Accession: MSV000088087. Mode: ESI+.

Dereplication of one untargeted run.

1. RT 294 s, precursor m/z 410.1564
> mass=81.0701;height=3
> mass=83.0857;height=2
> mass=84.0810;height=3
> mass=95.0856;height=3
> mass=107.0493;height=2 C7H7O+
> mass=107.0857;height=2
> mass=115.0545;height=3 C9H7+
> mass=121.0287;height=3 C7H5O2+
> mass=132.0660;height=3
> mass=133.0449;height=2
> mass=133.0650;height=11 C9H9O+
> mass=135.0608;height=100 C9H8F+
> mass=136.0643;height=11
> mass=147.0442;height=2 C9H7O2+
> mass=155.0706;height=3
> mass=161.0597;height=10 C10H9O2+
> mass=161.1327;height=2
> mass=215.1798;height=2
> mass=238.2531;height=7
> mass=239.2569;height=2
> mass=256.2637;height=3
> mass=357.2793;height=4
Assignment: C24H21F2NO3, [M+H]+: Ezetimibe or an isomer (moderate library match). O=C1C(CCC(O)c2ccc(F)cc2)C(c2ccc(O)cc2)N1c1ccc(F)cc1

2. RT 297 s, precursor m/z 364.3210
> mass=55.0548;height=7 C4H7+
> mass=58.0656;height=44 C3H8N+
> mass=60.0449;height=22 C2H6NO+
> mass=67.0546;height=18 C5H7+
> mass=68.0499;height=9 C4H6N+
> mass=69.0703;height=14 C5H9+
> mass=79.0545;height=7 C6H7+
> mass=81.0337;height=10 C5H5O+
> mass=81.0701;height=21 C6H9+
> mass=83.0857;height=9 C6H11+
> mass=86.0602;height=100 C4H8NO+
> mass=91.0543;height=7 C7H7+
> mass=93.0700;height=9 C7H9+
> mass=95.0492;height=7 C6H7O+
> mass=95.0857;height=22 C7H11+
> mass=97.0648;height=7 C6H9O+
> mass=107.0857;height=9 C8H11+
> mass=109.1014;height=9 C8H13+
> mass=121.1015;height=9 C9H13+
> mass=135.1172;height=8 C10H15+
> mass=346.3111;height=11 C23H40NO+ (H2O lost)
> mass=364.3212;height=77 C23H42NO2+ precursor
Assignment: Composition C23H42NO2+; not identified further.

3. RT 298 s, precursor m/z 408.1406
> mass=121.0286;height=1
> mass=123.0243;height=26 C7H4FO+
> mass=124.0277;height=2
> mass=131.0494;height=1
> mass=133.0651;height=21 C9H9O+
> mass=134.0685;height=2
> mass=159.0442;height=100 C10H7O2+
> mass=160.0474;height=11
> mass=176.0509;height=4
> mass=190.0667;height=1
> mass=216.0821;height=6
> mass=227.0868;height=2
> mass=255.0816;height=2
> mass=269.0972;height=2
> mass=270.0917;height=2
> mass=297.0923;height=28
> mass=298.0956;height=6
> mass=314.0989;height=2
> mass=337.2527;height=3
> mass=355.2633;height=8
> mass=356.2668;height=2
> mass=373.2738;height=3
Assignment: Composition C24H20F2NO3+; not identified further.

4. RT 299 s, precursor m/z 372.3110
> mass=67.0546;height=60 C5H7+
> mass=79.0545;height=18 C6H7+
> mass=81.0701;height=92 C6H9+
> mass=93.0700;height=26 C7H9+
> mass=95.0856;height=100 C7H11+
> mass=105.0701;height=16 C8H9+
> mass=107.0857;height=27 C8H11+
> mass=109.1014;height=53 C8H13+
> mass=113.0599;height=31 C6H9O2+
> mass=119.0859;height=18 C9H11+
> mass=121.1015;height=37 C9H13+
> mass=123.1171;height=23 C9H15+
> mass=131.0860;height=19 C10H11+
> mass=133.1015;height=23 C10H13+
> mass=135.1172;height=27 C10H15+
> mass=137.1330;height=17 C10H17+
> mass=145.1016;height=18 C11H13+
> mass=147.1172;height=18 C11H15+
> mass=163.1483;height=16 C12H19+
> mass=245.2267;height=20 C18H29+
> mass=301.2528;height=43 C21H33O+ (H9NO3 lost)
> mass=313.2143;height=16
Assignment: Likely formula C21H38O4 ([M+NH4]+, ion C21H42NO4+).

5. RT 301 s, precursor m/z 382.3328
> mass=59.0496;height=14 C3H7O+
> mass=60.0448;height=4 C2H6NO+
> mass=69.0704;height=4
> mass=81.0701;height=15 C6H9+
> mass=83.0857;height=4 C6H11+
> mass=86.0601;height=30 C4H8NO+
> mass=90.9769;height=5
> mass=95.0492;height=4
> mass=95.0856;height=12 C7H11+
> mass=99.0442;height=5 C5H7O2+
> mass=104.0707;height=100 C4H10NO2+
> mass=109.1014;height=5 C8H13+
> mass=121.1016;height=7 C9H13+
> mass=123.1172;height=8 C9H15+
> mass=132.0659;height=16 C5H10NO3+
> mass=133.1014;height=4
> mass=135.1174;height=7 C10H15+
> mass=155.0704;height=8 C8H11O3+
> mass=219.2105;height=6 C16H27+
> mass=267.2142;height=5
> mass=299.1277;height=4
> mass=382.3318;height=4 C23H44NO3+ precursor
Assignment: Composition C23H44NO3+; not identified further.

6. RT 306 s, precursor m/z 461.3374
> mass=55.0548;height=3
> mass=67.0546;height=6 C5H7+
> mass=69.0702;height=3
> mass=79.0544;height=2
> mass=81.0701;height=7 C6H9+
> mass=83.0857;height=1
> mass=85.0285;height=2
> mass=93.0700;height=2
> mass=95.0604;height=2
> mass=95.0856;height=5 C7H11+
> mass=107.0856;height=1
> mass=109.1013;height=2
> mass=119.0857;height=1
> mass=141.0662;height=100 C6H9N2O2+
> mass=142.0694;height=6
> mass=461.3376;height=69 C27H45N2O4+ precursor
Assignment: Best ion formula, uncertain: C27H45N2O4+.

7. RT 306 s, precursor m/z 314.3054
> mass=60.0449;height=100 C2H6NO+
> mass=67.0546;height=5 C5H7+
> mass=69.0702;height=5 C5H9+
> mass=71.0858;height=4
> mass=81.0337;height=8 C5H5O+
> mass=81.0701;height=7 C6H9+
> mass=83.0858;height=4
> mass=86.0965;height=13 C5H12N+
> mass=91.8885;height=4
> mass=95.0856;height=5 C7H11+
> mass=105.0337;height=10
> mass=109.1014;height=4
> mass=112.0759;height=5 C6H10NO+
> mass=121.1015;height=5 C9H13+
> mass=131.0859;height=7
> mass=135.0444;height=10
> mass=147.0807;height=9
> mass=148.0842;height=4
> mass=149.0600;height=70
> mass=150.0633;height=5
> mass=279.2689;height=5 C19H35O+ (H2O + NH3 lost)
> mass=314.3059;height=4 C19H40NO2+ precursor
Assignment: Composition C19H40NO2+; not identified further.

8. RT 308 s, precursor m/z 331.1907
> mass=67.0546;height=14 C5H7+
> mass=69.0702;height=10 C5H9+
> mass=71.0859;height=10 C5H11+
> mass=81.0701;height=18 C6H9+
> mass=91.0545;height=8 C7H7+
> mass=93.0700;height=10 C7H9+
> mass=95.0856;height=24 C7H11+
> mass=109.1014;height=12 C8H13+
> mass=121.1015;height=17 C9H13+
> mass=127.0758;height=7 C7H11O2+
> mass=128.9539;height=13
> mass=147.1171;height=10 C11H15+
> mass=149.0599;height=100 C9H9O2+
> mass=215.1068;height=17 C14H15O2+
> mass=243.1379;height=13 C16H19O2+ (C4H8O2 lost)
> mass=267.1750;height=24 C19H23O+ (CH2O2 + H2O lost)
> mass=268.1779;height=8
> mass=285.1849;height=54 C19H25O2+ (CH2O2 lost)
> mass=286.1880;height=14
> mass=295.2277;height=11
> mass=296.2310;height=9
> mass=331.1911;height=12 C20H27O4+ precursor
Assignment: Likely formula C20H26O4 ([M+H]+, ion C20H27O4+).

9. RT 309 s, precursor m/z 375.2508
> mass=67.0546;height=1 C5H7+
> mass=75.0555;height=1
> mass=81.0700;height=2 C6H9+
> mass=83.0857;height=1 C6H11+
> mass=90.9766;height=1
> mass=93.0700;height=1 C7H9+
> mass=95.0856;height=2 C7H11+
> mass=97.1013;height=1 C7H13+
> mass=109.1013;height=1 C8H13+
> mass=121.1015;height=1 C9H13+
> mass=123.1171;height=1 C9H15+
> mass=135.1171;height=1 C10H15+
> mass=261.2574;height=1 C19H33+
> mass=315.2296;height=9 C19H32NaO2+ (C2H4O2 lost)
> mass=316.2334;height=2
> mass=317.2455;height=1 C19H34NaO2+ (C2H2O2 lost)
> mass=357.2394;height=1
> mass=359.2559;height=1
> mass=375.2508;height=100 C21H36NaO4+ precursor
Assignment: Likely formula C21H36O4 ([M+Na]+, ion C21H36NaO4+).

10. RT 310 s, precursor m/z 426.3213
> mass=71.0859;height=4
> mass=74.0604;height=7 C3H8NO+
> mass=74.0968;height=3
> mass=81.0337;height=4
> mass=81.0702;height=3
> mass=83.0493;height=2
> mass=83.0857;height=2
> mass=84.0446;height=15 C4H6NO+
> mass=88.0394;height=4 C3H6NO2+
> mass=90.9767;height=2
> mass=91.8880;height=2
> mass=95.0857;height=3
> mass=99.0805;height=2
> mass=102.0551;height=28 C4H8NO2+
> mass=105.0698;height=2
> mass=109.1013;height=3
> mass=119.0859;height=4 C9H11+
> mass=120.0658;height=2
> mass=130.0502;height=24 C5H8NO3+
> mass=148.0607;height=100 C5H10NO4+
> mass=149.0642;height=4
> mass=219.1378;height=2
Assignment: Likely formula C24H43NO5 ([M+H]+, ion C24H44NO5+). Class: Carboxylic acids and derivatives.

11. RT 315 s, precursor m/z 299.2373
> mass=67.0546;height=82 C5H7+
> mass=79.0544;height=32 C6H7+
> mass=81.0336;height=72 C5H5O+
> mass=81.0700;height=86 C6H9+
> mass=89.0598;height=31
> mass=93.0700;height=50 C7H9+
> mass=95.0493;height=69 C6H7O+
> mass=95.0856;height=68 C7H11+
> mass=107.0493;height=43 C7H7O+
> mass=107.0857;height=29 C8H11+
> mass=109.1014;height=36 C8H13+
> mass=119.0859;height=30 C9H11+
> mass=121.1014;height=42 C9H13+
> mass=123.1170;height=26 C9H15+
> mass=135.1172;height=32 C10H15+
> mass=147.1172;height=23 C11H15+
> mass=149.1328;height=30 C11H17+
> mass=161.1327;height=23 C12H17+
> mass=175.1123;height=28 C12H15O+
> mass=195.1385;height=49
> mass=283.1909;height=49
> mass=299.2373;height=100 C21H31O+ precursor
Assignment: Composition C21H31O+; not identified further.

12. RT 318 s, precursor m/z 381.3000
> mass=67.0546;height=59 C5H7+
> mass=69.0702;height=21 C5H9+
> mass=79.0545;height=18 C6H7+
> mass=81.0701;height=100 C6H9+
> mass=83.0856;height=20 C6H11+
> mass=91.0543;height=17 C7H7+
> mass=93.0700;height=43 C7H9+
> mass=95.0856;height=98 C7H11+
> mass=105.0701;height=21 C8H9+
> mass=107.0857;height=29 C8H11+
> mass=109.1014;height=57 C8H13+
> mass=119.0858;height=22 C9H11+
> mass=121.1014;height=49 C9H13+
> mass=123.1170;height=23 C9H15+
> mass=133.1015;height=33 C10H13+
> mass=135.1172;height=31 C10H15+
> mass=147.1171;height=24 C11H15+
> mass=149.1327;height=22 C11H17+
> mass=163.1483;height=16 C12H19+
> mass=177.0553;height=20
> mass=303.2697;height=18 C21H35O+ (C2H6O3 lost)
> mass=321.2785;height=21 C21H37O2+ (C2H4O2 lost)
Assignment: Composition C23H41O4+; not identified further. Class: Glycerolipids.

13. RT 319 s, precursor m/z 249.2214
> mass=55.0548;height=9 C4H7+
> mass=67.0546;height=47 C5H7+
> mass=69.0703;height=17 C5H9+
> mass=71.0495;height=9 C4H7O+
> mass=79.0546;height=19 C6H7+
> mass=81.0337;height=10 C5H5O+
> mass=81.0701;height=83 C6H9+
> mass=83.0493;height=9 C5H7O+
> mass=83.0857;height=20 C6H11+
> mass=93.0700;height=25 C7H9+
> mass=95.0856;height=100 C7H11+
> mass=97.1013;height=9 C7H13+
> mass=105.0701;height=8 C8H9+
> mass=107.0856;height=26 C8H11+
> mass=109.1014;height=50 C8H13+
> mass=121.1014;height=34 C9H13+
> mass=123.1171;height=15 C9H15+
> mass=133.1013;height=9 C10H13+
> mass=135.1172;height=47 C10H15+
> mass=147.1172;height=12 C11H15+
> mass=149.1328;height=31 C11H17+
> mass=249.2214;height=85 C17H29O+ precursor
Assignment: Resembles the [M+H-H2O]+ spectrum of FA 18:2 (m/z 263.2369); the precursor differs by -CH2. 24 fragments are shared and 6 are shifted. Ion formula C17H29O+. The link is tentative.

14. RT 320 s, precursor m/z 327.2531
> mass=55.0548;height=15 C4H7+
> mass=67.0546;height=75 C5H7+
> mass=69.0703;height=17 C5H9+
> mass=71.0494;height=7 C4H7O+
> mass=79.0545;height=38 C6H7+
> mass=81.0701;height=92 C6H9+
> mass=82.0734;height=6
> mass=83.0857;height=17 C6H11+
> mass=91.0543;height=19 C7H7+
> mass=93.0700;height=56 C7H9+
> mass=95.0856;height=100 C7H11+
> mass=96.0889;height=8
> mass=97.1012;height=8 C7H13+
> mass=105.0700;height=8 C8H9+
> mass=107.0857;height=36 C8H11+
> mass=109.1014;height=45 C8H13+
> mass=119.0859;height=7 C9H11+
> mass=121.1015;height=38 C9H13+
> mass=123.1171;height=10 C9H15+
> mass=133.1016;height=10 C10H13+
> mass=135.1172;height=38 C10H15+
> mass=149.1327;height=19 C11H17+
Assignment: Likely formula C19H34O4 ([M+H]+, ion C19H35O4+). Class: Fatty Acyls.

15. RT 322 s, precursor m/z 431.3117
> mass=60.0449;height=15 C2H6NO+
> mass=81.0700;height=8 C6H9+
> mass=90.9767;height=68
> mass=95.0857;height=10 C7H11+
> mass=106.0500;height=59 C3H8NO3+
> mass=107.0858;height=7 C8H11+
> mass=116.0344;height=11 C4H6NO3+
> mass=119.0858;height=42 C9H11+
> mass=121.1015;height=7 C9H13+
> mass=135.0808;height=12 C9H11O+
> mass=145.0611;height=100 C5H9N2O3+
> mass=149.0964;height=10 C10H13O+
> mass=158.9641;height=35
> mass=163.0712;height=10 C5H11N2O4+
> mass=189.1280;height=11 C13H17O+
> mass=226.9518;height=28
> mass=280.2637;height=18 C18H34NO+
> mass=298.2741;height=17 C18H36NO2+
> mass=326.2688;height=26 C19H36NO3+
> mass=327.2725;height=10
> mass=413.3015;height=21 C22H41N2O5+ (H2O lost)
> mass=414.3049;height=7
Assignment: Likely formula C22H42N2O6 ([M+H]+, ion C22H43N2O6+). Class: Carboxylic acids and derivatives.
Chance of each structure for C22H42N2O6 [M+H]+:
N-3-hydroxy-13-methyl-hexadecanoyl glycyl-serine, CC(C)CCCCCCCCCCCC(O)CC(=O)NCC(=O)NC(CO)C(=O)O (0.30)
CCCCCCCCCCCCCCC(O)CC(=O)NCC(=O)NC(CO)C(=O)O (in silico) (0.03)
CCCC(C)CCCCCCCCCC(O)CC(=O)NCC(=O)NC(CO)C(=O)O (0.03)
other (0.64)

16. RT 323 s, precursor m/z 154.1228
> mass=51.9406;height=2
> mass=65.0390;height=3
> mass=67.0547;height=8 C5H7+ (C4H9NO lost)
> mass=71.0494;height=4 C4H7O+ (C5H9N lost)
> mass=72.9374;height=6
> mass=81.0338;height=3 C5H5O+ (C4H11N lost)
> mass=95.0492;height=72 C6H7O+ (C3H9N lost)
> mass=95.0857;height=7 C7H11+ (C2H5NO lost)
> mass=96.0571;height=2
> mass=97.0649;height=17 C6H9O+ (C3H7N lost)
> mass=98.9842;height=2
> mass=109.1014;height=7 C8H13+ (CH3NO lost)
> mass=111.0443;height=2
> mass=111.0807;height=3
> mass=113.1074;height=5
> mass=113.9639;height=16
> mass=123.0443;height=3
> mass=125.0600;height=8
> mass=127.0757;height=19
> mass=131.9746;height=4
> mass=149.9617;height=3
> mass=154.1229;height=100 C9H16NO+ precursor
Assignment: Composition C9H16NO+; not identified further.

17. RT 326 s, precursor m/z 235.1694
> mass=55.9614;height=2
> mass=57.0703;height=14 C4H9+
> mass=69.0702;height=5 C5H9+
> mass=75.0447;height=3 C3H7O2+
> mass=81.0336;height=3 C5H5O+
> mass=90.9767;height=4
> mass=95.0856;height=3 C7H11+
> mass=119.0860;height=7 C9H11+
> mass=137.0963;height=3 C9H13O+ (C6H10O lost)
> mass=144.8163;height=3
> mass=147.0811;height=3 C10H11O+ (C5H12O lost)
> mass=172.9778;height=6
> mass=175.1489;height=3 C13H19+ (C2H4O2 lost)
> mass=178.9025;height=3
> mass=179.1068;height=22 C11H15O2+ (C4H8 lost)
> mass=180.1104;height=3
> mass=235.1694;height=100 C15H23O2+ precursor
Assignment: Composition C15H23O2+; not identified further.
Chance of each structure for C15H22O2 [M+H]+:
3,5-Ditert-butyl-4-hydroxybenzaldehyde, CC(C)(C)c1cc(C=O)cc(C(C)(C)C)c1O (0.19)
4-tert-butyl-2-ethyl-6-(methoxymethyl)benzaldehyde, CCc1cc(C(C)(C)C)cc(COC)c1C=O (0.05)
3,5-Di-tert-butylsalicylaldehyde, CC(C)(C)c1cc(C=O)c(O)c(C(C)(C)C)c1 (0.04)
other (0.72)

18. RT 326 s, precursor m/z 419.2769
> mass=80.9480;height=1
> mass=90.9767;height=1
> mass=95.0856;height=1
> mass=125.0210;height=1 C4H6NaO3+
> mass=317.2451;height=1 C19H34NaO2+
> mass=359.2558;height=13 C21H36NaO3+ (C2H4O2 lost)
> mass=360.2591;height=3
> mass=419.2770;height=100 C23H40NaO5+ precursor
Assignment: Likely formula C23H40O5 ([M+Na]+, ion C23H40NaO5+).
Chance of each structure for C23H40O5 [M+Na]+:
CCCCCC=CCC=CCCCCCCCC(=O)C(O)C(O)COC(C)=O (0.04)
C=CCCCCCCCC(OC(C)=O)C1CC(OC(C)=O)C(CCCCC)O1 (0.03)
CC(=O)OCC(O)CC(=O)CCCCCCCC=CCC=CCCCCCO (in silico) (0.03)
other (0.90)

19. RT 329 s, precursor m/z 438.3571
> mass=71.0859;height=2
> mass=72.0811;height=8
> mass=80.0496;height=1
> mass=81.0336;height=2
> mass=81.0701;height=3 C6H9+
> mass=86.0965;height=8 C5H12N+
> mass=89.0598;height=1
> mass=95.0856;height=3 C7H11+
> mass=96.0807;height=1
> mass=107.0858;height=1 C8H11+
> mass=109.1014;height=2 C8H13+
> mass=114.0916;height=56 C6H12NO+
> mass=115.0949;height=4
> mass=119.0856;height=2
> mass=121.1014;height=1 C9H13+
> mass=123.1170;height=2 C9H15+
> mass=132.1023;height=14 C6H14NO2+
> mass=135.1171;height=2 C10H15+
> mass=149.1327;height=2 C11H17+
> mass=160.0969;height=100 C7H14NO3+
> mass=161.1002;height=7
> mass=438.3571;height=3 C26H48NO4+ precursor
Assignment: Level 3: related to FA 19:1 amide of leucine, with +CO (+27.9949 Da). (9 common, 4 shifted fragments) Ion C26H48NO4+, neutral C26H47NO4. The scaffold is a hypothesis.

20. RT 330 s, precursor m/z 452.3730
> mass=58.0656;height=2
> mass=72.0447;height=2
> mass=81.0701;height=1 C6H9+
> mass=86.0965;height=8 C5H12N+
> mass=89.0598;height=2
> mass=95.0856;height=1 C7H11+
> mass=107.0855;height=1 C8H11+
> mass=118.0501;height=12
> mass=128.1073;height=49 C7H14NO+
> mass=129.1106;height=5
> mass=132.0658;height=2
> mass=137.0602;height=1
> mass=146.1179;height=14
> mass=155.0704;height=2
> mass=174.0764;height=1
> mass=174.1128;height=100 C8H16NO3+
> mass=175.1162;height=9
> mass=406.3683;height=1 C26H48NO2+ (CH2O2 lost)
> mass=452.3730;height=1 C27H50NO4+ precursor
Assignment: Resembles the [M+H]+ spectrum of FA 19:1 amide of leucine (m/z 410.3629); the precursor differs by +C2H2O. (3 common, 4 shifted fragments) Likely C27H49NO4, observed as [M+H]+. The link is tentative.
